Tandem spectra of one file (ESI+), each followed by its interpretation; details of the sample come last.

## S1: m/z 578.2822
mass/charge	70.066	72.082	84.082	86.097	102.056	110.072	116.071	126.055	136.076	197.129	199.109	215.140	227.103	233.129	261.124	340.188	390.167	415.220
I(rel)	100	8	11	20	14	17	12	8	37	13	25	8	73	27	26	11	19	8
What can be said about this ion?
Ion C27H40N5O9+, likely [M+H]+ of C27H39N5O9; structure open. Confidence 0.99. RT 9.0 min.
Peak assignments: m/z 70.066 C4H8N+ | m/z 72.082 C4H10N+ | m/z 84.082 C5H10N+ | m/z 86.097 C5H12N+ | m/z 102.056 C4H8NO2+ | m/z 110.072 C5H8N3+ | m/z 116.071 C5H10NO2+ | m/z 126.055 C6H8NO2+ | m/z 136.076 C8H10NO+ | m/z 197.129 C10H17N2O2+ | m/z 199.109 C9H15N2O3+ | m/z 215.140 C10H19N2O3+ | m/z 227.103 C10H15N2O4+ | m/z 233.129 C13H17N2O2+ | m/z 261.124 C14H17N2O3+ | m/z 340.188 C16H26N3O5+ | m/z 390.167 C19H24N3O6+ | m/z 415.220 C18H31N4O7+

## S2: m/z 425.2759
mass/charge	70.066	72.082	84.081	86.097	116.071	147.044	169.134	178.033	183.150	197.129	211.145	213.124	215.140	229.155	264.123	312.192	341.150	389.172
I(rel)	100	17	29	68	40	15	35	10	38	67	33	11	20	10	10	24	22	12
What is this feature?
Ion C21H37N4O5+, likely [M+H]+ of C21H36N4O5; structure open. Confidence 0.99. RT 9.1 min.
Peak assignments: m/z 70.066 C4H8N+ | m/z 72.082 C4H10N+ | m/z 84.081 C5H10N+ | m/z 86.097 C5H12N+ | m/z 116.071 C5H10NO2+ | m/z 147.044 C9H7O2+ | m/z 169.134 C9H17N2O+ | m/z 183.150 C10H19N2O+ | m/z 197.129 C10H17N2O2+ | m/z 211.145 C11H19N2O2+ | m/z 213.124 C10H17N2O3+ | m/z 215.140 C10H19N2O3+ | m/z 229.155 C11H21N2O3+ | m/z 264.123 C14H18NO4+ | m/z 312.192 C15H26N3O4+

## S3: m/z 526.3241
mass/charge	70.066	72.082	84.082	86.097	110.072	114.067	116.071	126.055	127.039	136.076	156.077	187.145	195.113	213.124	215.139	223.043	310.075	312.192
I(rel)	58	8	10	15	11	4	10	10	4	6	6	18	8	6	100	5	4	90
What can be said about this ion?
Ion C25H44N5O7+, likely [M+H]+ of C25H43N5O7; structure open. Confidence 0.91. RT 9.0 min.
Peak assignments: m/z 70.066 C4H8N+ | m/z 72.082 C4H10N+ | m/z 84.082 C5H10N+ | m/z 86.097 C5H12N+ | m/z 110.072 C5H8N3+ | m/z 114.067 C4H8N3O+ | m/z 116.071 C5H10NO2+ | m/z 126.055 C6H8NO2+ | m/z 127.039 C6H7O3+ | m/z 136.076 C8H10NO+ | m/z 156.077 C6H10N3O2+ | m/z 187.145 C9H19N2O2+ | m/z 195.113 C10H15N2O2+ | m/z 213.124 C10H17N2O3+ | m/z 215.139 C10H19N2O3+ | m/z 312.192 C15H26N3O4+

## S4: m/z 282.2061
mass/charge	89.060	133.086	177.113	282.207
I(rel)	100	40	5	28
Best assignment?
Not annotated. RT 9.0 min.

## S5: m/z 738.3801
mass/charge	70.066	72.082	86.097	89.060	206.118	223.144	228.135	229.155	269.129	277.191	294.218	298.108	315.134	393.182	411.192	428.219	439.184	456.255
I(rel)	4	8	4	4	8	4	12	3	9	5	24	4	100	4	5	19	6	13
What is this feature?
No annotation. RT 9.1 min.

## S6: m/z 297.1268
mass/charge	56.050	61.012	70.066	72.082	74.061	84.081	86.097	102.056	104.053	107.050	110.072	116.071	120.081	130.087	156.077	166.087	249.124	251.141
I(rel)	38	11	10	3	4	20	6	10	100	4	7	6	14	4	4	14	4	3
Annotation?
C14H20N2O3S, [M+H]+: H-Met-Phe-OH or an isomer (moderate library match). CSCCC(N)C(=O)NC(Cc1ccccc1)C(=O)O. RT 9.0 min.
Peak assignments: m/z 56.050 C3H6N+ | m/z 61.012 C2H5S+ | m/z 70.066 C4H8N+ | m/z 72.082 C4H10N+ | m/z 74.061 C3H8NO+ | m/z 84.081 C5H10N+ | m/z 86.097 C5H12N+ | m/z 104.053 C4H10NS+ | m/z 116.071 C5H10NO2+ | m/z 120.081 C8H10N+ | m/z 166.087 C9H12NO2+ | m/z 249.124 C13H17N2O3+

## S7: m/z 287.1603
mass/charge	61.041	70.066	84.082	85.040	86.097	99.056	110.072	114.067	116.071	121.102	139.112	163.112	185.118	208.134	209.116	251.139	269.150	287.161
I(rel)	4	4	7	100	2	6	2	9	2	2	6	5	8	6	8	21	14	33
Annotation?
Tentative composition C13H23N2O5+. Confidence 0.72. RT 9.0 min.
Peak assignments: m/z 84.082 C5H10N+ | m/z 85.040 C3H5N2O+ | m/z 99.056 C4H7N2O+ | m/z 139.112 C9H15O+ | m/z 163.112 C11H15O+ | m/z 185.118 C10H17O3+ | m/z 208.134 C12H18NO2+ | m/z 251.139 C13H19N2O3+ | m/z 269.150 C13H21N2O4+ | m/z 287.161 C13H23N2O5+ (precursor)

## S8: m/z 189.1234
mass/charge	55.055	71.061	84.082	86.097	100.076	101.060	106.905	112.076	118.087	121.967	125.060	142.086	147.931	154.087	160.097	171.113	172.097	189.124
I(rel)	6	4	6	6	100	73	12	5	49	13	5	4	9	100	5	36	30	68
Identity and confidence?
Composition C8H17N2O3+; not identified further. Confidence 1.00. RT 9.1 min.
Peak assignments: m/z 55.055 C4H7+ | m/z 84.082 C5H10N+ | m/z 86.097 C5H12N+ | m/z 100.076 C5H10NO+ | m/z 101.060 C5H9O2+ | m/z 112.076 C6H10NO+ | m/z 118.087 C5H12NO2+ | m/z 125.060 C7H9O2+ | m/z 142.086 C7H12NO2+ | m/z 154.087 C8H12NO2+ | m/z 160.097 C7H14NO3+ | m/z 171.113 C8H15N2O2+ | m/z 172.097 C8H14NO3+ | m/z 189.124 C8H17N2O3+ (precursor)

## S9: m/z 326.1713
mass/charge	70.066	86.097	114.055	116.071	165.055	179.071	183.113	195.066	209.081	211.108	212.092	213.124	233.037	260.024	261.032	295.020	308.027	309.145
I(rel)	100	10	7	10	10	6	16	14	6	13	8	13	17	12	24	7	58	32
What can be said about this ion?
Ion C15H24N3O5+, likely [M+H]+ of C15H23N3O5; structure open. Confidence 0.96. RT 9.0 min.
Peak assignments: m/z 70.066 C4H8N+ | m/z 86.097 C5H12N+ | m/z 114.055 C5H8NO2+ | m/z 116.071 C5H10NO2+ | m/z 165.055 C9H9O3+ | m/z 179.071 C10H11O3+ | m/z 183.113 C9H15N2O2+ | m/z 195.066 C10H11O4+ | m/z 209.081 C11H13O4+ | m/z 211.108 C10H15N2O3+ | m/z 212.092 C10H14NO4+ | m/z 213.124 C10H17N2O3+ | m/z 309.145 C15H21N2O5+

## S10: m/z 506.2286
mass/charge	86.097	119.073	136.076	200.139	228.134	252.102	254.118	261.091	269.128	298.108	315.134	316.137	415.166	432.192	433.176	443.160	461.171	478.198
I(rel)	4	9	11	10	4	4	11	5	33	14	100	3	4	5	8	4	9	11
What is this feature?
No annotation. RT 8.9 min.

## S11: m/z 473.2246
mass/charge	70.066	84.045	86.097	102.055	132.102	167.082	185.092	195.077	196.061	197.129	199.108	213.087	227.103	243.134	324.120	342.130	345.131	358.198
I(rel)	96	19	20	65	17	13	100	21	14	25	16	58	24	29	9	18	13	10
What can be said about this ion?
Ion C20H33N4O9+, likely [M+H]+ of C20H32N4O9; structure open. Confidence 1.00. RT 8.9 min.
Peak assignments: m/z 70.066 C4H8N+ | m/z 84.045 C4H6NO+ | m/z 86.097 C5H12N+ | m/z 102.055 C4H8NO2+ | m/z 132.102 C6H14NO2+ | m/z 167.082 C8H11N2O2+ | m/z 185.092 C8H13N2O3+ | m/z 195.077 C9H11N2O3+ | m/z 196.061 C9H10NO4+ | m/z 197.129 C10H17N2O2+ | m/z 199.108 C9H15N2O3+ | m/z 213.087 C9H13N2O4+ | m/z 227.103 C10H15N2O4+ | m/z 243.134 C11H19N2O4+ | m/z 324.120 C14H18N3O6+ | m/z 342.130 C14H20N3O7+ | m/z 345.131 C14H21N2O8+ | m/z 358.198 C16H28N3O6+

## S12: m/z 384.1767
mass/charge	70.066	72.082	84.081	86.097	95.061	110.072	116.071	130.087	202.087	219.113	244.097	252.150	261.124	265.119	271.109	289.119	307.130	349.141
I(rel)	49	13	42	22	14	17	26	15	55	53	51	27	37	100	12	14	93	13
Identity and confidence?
Composition C17H26N3O7+; not identified further. Confidence 0.94. RT 9.0 min.
Peak assignments: m/z 70.066 C4H8N+ | m/z 72.082 C4H10N+ | m/z 84.081 C5H10N+ | m/z 86.097 C5H12N+ | m/z 95.061 C5H7N2+ | m/z 110.072 C5H8N3+ | m/z 116.071 C5H10NO2+ | m/z 130.087 C6H12NO2+ | m/z 202.087 C12H12NO2+ | m/z 219.113 C12H15N2O2+ | m/z 244.097 C14H14NO3+ | m/z 252.150 C16H18N3+ | m/z 261.124 C14H17N2O3+ | m/z 265.119 C13H17N2O4+ | m/z 271.109 C15H15N2O3+ | m/z 289.119 C15H17N2O4+ | m/z 307.130 C15H19N2O5+ | m/z 349.141 C17H21N2O6+

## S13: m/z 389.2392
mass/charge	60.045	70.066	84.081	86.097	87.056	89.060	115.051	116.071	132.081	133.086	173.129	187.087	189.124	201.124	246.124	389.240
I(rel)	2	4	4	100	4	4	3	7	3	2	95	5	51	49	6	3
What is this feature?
Ion C17H33N4O6+, likely [M+H]+ of C17H32N4O6; structure open. Likely class: Polypeptides. Confidence 0.97. RT 9.1 min.
Structure candidates for C17H32N4O6 [M+H]+, most likely first: CC(C)CC(NC(=O)C(N)CO)C(=O)NC(CC(C)C)C(=O)NCC(=O)O (in silico) 0.12 | CCC(C)C(NC(=O)C(N)CO)C(=O)NC(CC(C)C)C(=O)NCC(=O)O (in silico) 0.03 | something else 0.85
Peak assignments: m/z 86.097 C5H12N+ | m/z 89.060 C4H9O2+ | m/z 116.071 C5H10NO2+ | m/z 173.129 C8H17N2O2+ | m/z 187.087 C11H11N2O+ | m/z 189.124 C8H17N2O3+ | m/z 201.124 C9H17N2O3+ | m/z 389.240 C17H33N4O6+ (precursor)

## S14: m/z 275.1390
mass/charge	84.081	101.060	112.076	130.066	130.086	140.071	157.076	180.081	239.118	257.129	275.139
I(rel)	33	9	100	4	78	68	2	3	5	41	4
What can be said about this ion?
Ion C15H19N2O3+, likely [M+H]+ of C15H18N2O3; structure open. Confidence 0.96. RT 8.9 min.
Structure candidates for C15H18N2O3 [M+H]+, most likely first: O=C(O)CCCCNCC(=O)c1c[nH]c2ccccc12 (in silico) 0.10 | something else 0.90
Peak assignments: m/z 84.081 C5H10N+ | m/z 101.060 C5H9O2+ | m/z 112.076 C6H10NO+ | m/z 130.066 C9H8N+ | m/z 130.086 C6H12NO2+ | m/z 140.071 C7H10NO2+ | m/z 239.118 C15H15N2O+ | m/z 257.129 C15H17N2O2+ | m/z 275.139 C15H19N2O3+ (precursor)

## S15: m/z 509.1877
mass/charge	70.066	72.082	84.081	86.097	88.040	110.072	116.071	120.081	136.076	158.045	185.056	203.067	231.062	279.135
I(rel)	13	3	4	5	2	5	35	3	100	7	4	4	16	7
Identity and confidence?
Ion C22H29N4O10+, likely [M+H]+ of C22H28N4O10; structure open. Confidence 0.99. RT 9.0 min.
Structure candidates for C22H28N4O10 [M+H]+, most likely first: NC(CC(=O)O)C(=O)NC(CC(=O)O)C(=O)NC(Cc1ccc(O)cc1)C(=O)N1CCCC1C(=O)O (in silico) 0.22 | something else 0.78
Peak assignments: m/z 70.066 C4H8N+ | m/z 84.081 C5H10N+ | m/z 86.097 C5H12N+ | m/z 110.072 C5H8N3+ | m/z 116.071 C5H10NO2+ | m/z 136.076 C8H10NO+ | m/z 158.045 C6H8NO4+ | m/z 185.056 C7H9N2O4+ | m/z 203.067 C7H11N2O5+ | m/z 231.062 C8H11N2O6+ | m/z 279.135 C14H19N2O4+

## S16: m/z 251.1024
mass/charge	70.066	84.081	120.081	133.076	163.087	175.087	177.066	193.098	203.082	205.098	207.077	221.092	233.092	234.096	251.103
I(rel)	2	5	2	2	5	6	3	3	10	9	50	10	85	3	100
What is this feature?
Composition C12H15N2O4+; not identified further. Confidence 0.99. RT 9.1 min.
Peak assignments: m/z 84.081 C5H10N+ | m/z 163.087 C9H11N2O+ | m/z 175.087 C10H11N2O+ | m/z 203.082 C11H11N2O2+ | m/z 205.098 C11H13N2O2+ | m/z 207.077 C10H11N2O3+ | m/z 221.092 C11H13N2O3+ | m/z 233.092 C12H13N2O3+ | m/z 251.103 C12H15N2O4+ (precursor)

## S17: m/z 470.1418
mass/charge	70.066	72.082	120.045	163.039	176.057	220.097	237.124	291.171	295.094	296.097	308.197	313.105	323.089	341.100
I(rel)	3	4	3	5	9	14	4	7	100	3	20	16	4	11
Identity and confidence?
Ion C20H20N7O7+, likely [M+H]+ of C20H19N7O7; structure open. Confidence 0.95. RT 9.0 min.
Structure candidates for C20H19N7O7 [M+H]+, most likely first: N=c1nc(O)c2nc(CN(C=O)c3ccc(C(=O)NC(CCC(=O)O)C(=O)O)cc3)cnc2[nH]1 0.45 | something else 0.55
Peak assignments: m/z 72.082 C4H10N+ | m/z 163.039 C9H7O3+ | m/z 220.097 C12H14NO3+ | m/z 341.100 C15H13N6O4+

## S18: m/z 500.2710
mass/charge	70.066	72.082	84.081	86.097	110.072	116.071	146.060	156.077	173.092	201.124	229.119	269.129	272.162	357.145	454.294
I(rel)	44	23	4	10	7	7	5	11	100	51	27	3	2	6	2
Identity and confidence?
Ion C22H38N5O8+, likely [M+H]+ of C22H37N5O8; structure open. Confidence 0.97. RT 9.0 min.
Structure candidates for C22H37N5O8 [M+H]+, most likely first: CC(C)CC(NC(=O)C(N)CC(=O)O)C(=O)NC(C(=O)N1CCCC1C(=O)NCC(=O)O)C(C)C (in silico) 0.06 | CC(C)CC(N)C(=O)NC(CC(=O)O)C(=O)NC(C(=O)N1CCCC1C(=O)NCC(=O)O)C(C)C (in silico) 0.04 | something else 0.90
Peak assignments: m/z 70.066 C4H8N+ | m/z 72.082 C4H10N+ | m/z 84.081 C5H10N+ | m/z 86.097 C5H12N+ | m/z 110.072 C5H8N3+ | m/z 116.071 C5H10NO2+ | m/z 146.060 C9H8NO+ | m/z 156.077 C6H10N3O2+ | m/z 173.092 C7H13N2O3+ | m/z 201.124 C9H17N2O3+ | m/z 229.119 C10H17N2O4+ | m/z 357.145 C19H21N2O5+

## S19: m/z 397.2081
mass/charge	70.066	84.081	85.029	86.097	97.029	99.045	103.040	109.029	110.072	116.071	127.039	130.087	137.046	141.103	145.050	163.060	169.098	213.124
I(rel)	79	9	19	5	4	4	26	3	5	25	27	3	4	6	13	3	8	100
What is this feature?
Ion C18H29N4O6+, likely [M+H]+ of C18H28N4O6; structure open. Likely class: Polypeptides. Confidence 0.95. RT 9.0 min.
Structure candidates for C18H28N4O6 [M+H]+, most likely first: CC(=O)NC(C)C(=O)NC(C)C(=O)N1CCCC1C(=O)N1CCCC1C(=O)O (in silico) 0.13 | something else 0.87
Peak assignments: m/z 70.066 C4H8N+ | m/z 84.081 C5H10N+ | m/z 85.029 C4H5O2+ | m/z 86.097 C5H12N+ | m/z 97.029 C5H5O2+ | m/z 103.040 C4H7O3+ | m/z 110.072 C5H8N3+ | m/z 116.071 C5H10NO2+ | m/z 127.039 C6H7O3+ | m/z 137.046 C5H5N4O+ | m/z 141.103 C7H13N2O+ | m/z 145.050 C6H9O4+ | m/z 169.098 C8H13N2O2+ | m/z 213.124 C10H17N2O3+

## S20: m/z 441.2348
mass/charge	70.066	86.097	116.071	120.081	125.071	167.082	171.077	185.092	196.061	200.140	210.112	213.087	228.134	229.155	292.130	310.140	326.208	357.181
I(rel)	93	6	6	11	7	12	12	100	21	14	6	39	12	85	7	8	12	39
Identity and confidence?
Ion C20H33N4O7+, likely [M+H]+ of C20H32N4O7; structure open. Confidence 1.00. RT 8.9 min.
Peak assignments: m/z 70.066 C4H8N+ | m/z 86.097 C5H12N+ | m/z 116.071 C5H10NO2+ | m/z 120.081 C8H10N+ | m/z 125.071 C6H9N2O+ | m/z 167.082 C8H11N2O2+ | m/z 171.077 C7H11N2O3+ | m/z 185.092 C8H13N2O3+ | m/z 196.061 C9H10NO4+ | m/z 200.140 C9H18N3O2+ | m/z 210.112 C11H16NO3+ | m/z 213.087 C9H13N2O4+ | m/z 228.134 C10H18N3O3+ | m/z 229.155 C11H21N2O3+ | m/z 292.130 C14H18N3O4+ | m/z 310.140 C14H20N3O5+ | m/z 326.208 C16H28N3O4+

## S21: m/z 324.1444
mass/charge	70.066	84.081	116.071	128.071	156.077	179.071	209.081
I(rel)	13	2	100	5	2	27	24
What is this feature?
Tentative composition C16H22NO6+. Confidence 0.81. RT 9.0 min.
Peak assignments: m/z 70.066 C4H8N+ | m/z 116.071 C5H10NO2+ | m/z 128.071 C6H10NO2+ | m/z 179.071 C10H11O3+ | m/z 209.081 C11H13O4+

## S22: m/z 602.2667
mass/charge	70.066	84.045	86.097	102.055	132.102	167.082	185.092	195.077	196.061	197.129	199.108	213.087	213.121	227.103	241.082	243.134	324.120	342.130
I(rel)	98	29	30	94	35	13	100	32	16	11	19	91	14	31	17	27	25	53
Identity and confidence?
Ion C25H40N5O12+, likely [M+H]+ of C25H39N5O12; structure open. Confidence 0.98. RT 9.0 min.
Structure candidates for C25H39N5O12 [M+H]+, most likely first: CC(C)CC(NC(=O)C(CCC(=O)O)NC(=O)C(CCC(=O)O)NC(=O)C1CCCN1C(=O)C(N)CC(=O)O)C(=O)O (in silico) 0.05 | CCC(C)C(NC(=O)C(CCC(=O)O)NC(=O)C(CCC(=O)O)NC(=O)C1CCCN1C(=O)C(N)CC(=O)O)C(=O)O (in silico) 0.05 | something else 0.90
Peak assignments: m/z 70.066 C4H8N+ | m/z 84.045 C4H6NO+ | m/z 86.097 C5H12N+ | m/z 102.055 C4H8NO2+ | m/z 132.102 C6H14NO2+ | m/z 167.082 C8H11N2O2+ | m/z 185.092 C8H13N2O3+ | m/z 195.077 C9H11N2O3+ | m/z 196.061 C9H10NO4+ | m/z 197.129 C10H17N2O2+ | m/z 199.108 C9H15N2O3+ | m/z 213.087 C9H13N2O4+ | m/z 213.121 C5H17N4O5+ | m/z 227.103 C10H15N2O4+ | m/z 241.082 C10H13N2O5+ | m/z 243.134 C11H19N2O4+ | m/z 324.120 C14H18N3O6+ | m/z 342.130 C14H20N3O7+

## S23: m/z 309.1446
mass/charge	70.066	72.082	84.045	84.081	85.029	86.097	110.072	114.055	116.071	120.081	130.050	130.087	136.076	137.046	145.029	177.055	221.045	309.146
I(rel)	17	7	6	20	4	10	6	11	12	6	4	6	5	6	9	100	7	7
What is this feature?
Tentative composition C15H21N2O5+. Confidence 0.87. RT 9.0 min.
Peak assignments: m/z 70.066 C4H8N+ | m/z 72.082 C4H10N+ | m/z 84.045 C4H6NO+ | m/z 84.081 C5H10N+ | m/z 85.029 C4H5O2+ | m/z 86.097 C5H12N+ | m/z 114.055 C5H8NO2+ | m/z 116.071 C5H10NO2+ | m/z 120.081 C8H10N+ | m/z 130.050 C5H8NO3+ | m/z 130.087 C6H12NO2+ | m/z 136.076 C8H10NO+ | m/z 145.029 C9H5O2+ | m/z 177.055 C10H9O3+ | m/z 221.045 C11H9O5+ | m/z 309.146 C15H21N2O5+ (precursor)

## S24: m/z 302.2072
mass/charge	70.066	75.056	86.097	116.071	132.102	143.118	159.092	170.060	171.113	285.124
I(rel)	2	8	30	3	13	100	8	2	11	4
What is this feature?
Ion C14H28N3O4+, likely [M+H]+ of C14H27N3O4; structure open. Confidence 0.97. RT 9.0 min.
Structure candidates for C14H27N3O4 [M+H]+, most likely first: CC(C)CC(N)C(=O)NCC(=O)NC(CC(C)C)C(=O)O 0.13 | Leu-Gly-Ile, CCC(C)C(NC(=O)CNC(=O)C(N)CC(C)C)C(=O)O 0.08 | Ile-Gly-Leu, CCC(C)C(N)C(=O)NCC(=O)NC(CC(C)C)C(=O)O 0.07 | Ile-Gly-Ile, CCC(C)C(N)C(=O)NCC(=O)NC(C(=O)O)C(C)CC 0.05 | something else 0.67
Peak assignments: m/z 75.056 C2H7N2O+ | m/z 86.097 C5H12N+ | m/z 132.102 C6H14NO2+ | m/z 143.118 C7H15N2O+ | m/z 159.092 C10H11N2+ | m/z 171.113 C8H15N2O2+

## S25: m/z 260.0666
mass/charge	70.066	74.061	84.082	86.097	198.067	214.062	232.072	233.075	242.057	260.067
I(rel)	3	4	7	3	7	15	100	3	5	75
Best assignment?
Ion C12H10N3O4+, likely [M+H]+ of C12H9N3O4; structure open. Confidence 0.86. RT 8.9 min.
Peak assignments: m/z 198.067 C11H8N3O+ | m/z 214.062 C11H8N3O2+ | m/z 232.072 C11H10N3O3+ | m/z 242.057 C12H8N3O3+ | m/z 260.067 C12H10N3O4+ (precursor)

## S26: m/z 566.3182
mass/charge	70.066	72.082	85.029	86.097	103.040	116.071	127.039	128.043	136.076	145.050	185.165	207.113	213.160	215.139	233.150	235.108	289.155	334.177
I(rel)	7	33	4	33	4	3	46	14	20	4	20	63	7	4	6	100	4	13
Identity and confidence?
Ion C27H44N5O8+, likely [M+H]+ of C27H43N5O8; structure open. Confidence 0.98. RT 9.0 min.
Structure candidates for C27H43N5O8 [M+H]+, most likely first: CCC(C)C(NC(=O)C(NC(=O)C(Cc1ccc(O)cc1)NC(=O)C(C)N)C(C)C)C(=O)NC(C(=O)O)C(C)O (in silico) 0.13 | something else 0.87
Peak assignments: m/z 70.066 C4H8N+ | m/z 72.082 C4H10N+ | m/z 86.097 C5H12N+ | m/z 103.040 C4H7O3+ | m/z 127.039 C6H7O3+ | m/z 136.076 C8H10NO+ | m/z 145.050 C6H9O4+ | m/z 185.165 C10H21N2O+ | m/z 207.113 C11H15N2O2+ | m/z 213.160 C11H21N2O2+ | m/z 233.150 C10H21N2O4+ | m/z 235.108 C12H15N2O3+ | m/z 289.155 C16H21N2O3+ | m/z 334.177 C17H24N3O4+

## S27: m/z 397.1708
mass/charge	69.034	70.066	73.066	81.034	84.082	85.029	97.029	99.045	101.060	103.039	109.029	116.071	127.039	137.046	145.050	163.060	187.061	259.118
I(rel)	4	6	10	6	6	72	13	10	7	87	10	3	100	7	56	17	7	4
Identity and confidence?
Ion C16H29O11+, likely [M+H]+ of C16H28O11; structure open. Confidence 0.96. RT 9.0 min.
Peak assignments: m/z 73.066 C4H9O+ | m/z 81.034 C5H5O+ | m/z 85.029 C4H5O2+ | m/z 97.029 C5H5O2+ | m/z 99.045 C5H7O2+ | m/z 101.060 C5H9O2+ | m/z 103.039 C4H7O3+ | m/z 109.029 C6H5O2+ | m/z 127.039 C6H7O3+ | m/z 145.050 C6H9O4+ | m/z 163.060 C6H11O5+ | m/z 187.061 C8H11O5+ | m/z 259.118 C12H19O6+

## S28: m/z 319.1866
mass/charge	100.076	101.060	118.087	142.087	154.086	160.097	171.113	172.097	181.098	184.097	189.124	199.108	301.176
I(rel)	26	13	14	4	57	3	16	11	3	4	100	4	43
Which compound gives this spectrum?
Ion C14H27N2O6+, likely [M+H]+ of C14H26N2O6; structure open. Confidence 0.98. RT 9.1 min.
Structure candidates for C14H26N2O6 [M+H]+, most likely first: CC(C)(CO)C(O)C(=O)NCCC(=O)NCCCCC(=O)O (in silico) 0.11 | something else 0.89
Peak assignments: m/z 100.076 C5H10NO+ | m/z 101.060 C5H9O2+ | m/z 118.087 C5H12NO2+ | m/z 154.086 C8H12NO2+ | m/z 171.113 C8H15N2O2+ | m/z 172.097 C8H14NO3+ | m/z 189.124 C8H17N2O3+ | m/z 199.108 C9H15N2O3+ | m/z 301.176 C14H25N2O5+

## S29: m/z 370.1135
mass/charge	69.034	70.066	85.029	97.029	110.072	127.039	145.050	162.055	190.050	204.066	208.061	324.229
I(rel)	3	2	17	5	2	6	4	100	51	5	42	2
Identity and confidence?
Ion C16H20NO9+, likely [M+H]+ of C16H19NO9; structure open. Confidence 0.99. RT 8.9 min.
Structure candidates for C16H19NO9 [M+H]+, most likely first: 7-hydroxy-2-oxindole-3-acetic acid beta-glucoside, O=C(O)CC1C(=O)Nc2c(OC3OC(CO)C(O)C(O)C3O)cccc21 0.15 | something else 0.85
Peak assignments: m/z 85.029 C4H5O2+ | m/z 97.029 C5H5O2+ | m/z 127.039 C6H7O3+ | m/z 145.050 C6H9O4+ | m/z 162.055 C9H8NO2+ | m/z 190.050 C10H8NO3+ | m/z 204.066 C11H10NO3+ | m/z 208.061 C10H10NO4+

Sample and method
Organism: Mus musculus
MS platform: Q-Exactive
Study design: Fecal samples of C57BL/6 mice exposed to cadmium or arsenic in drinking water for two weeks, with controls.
Medium: drinking water
Method: nanoLC Q-Exactive positive DDA
Time: 2 weeks exposure
Strain: C57BL/6
Material: feces
Title: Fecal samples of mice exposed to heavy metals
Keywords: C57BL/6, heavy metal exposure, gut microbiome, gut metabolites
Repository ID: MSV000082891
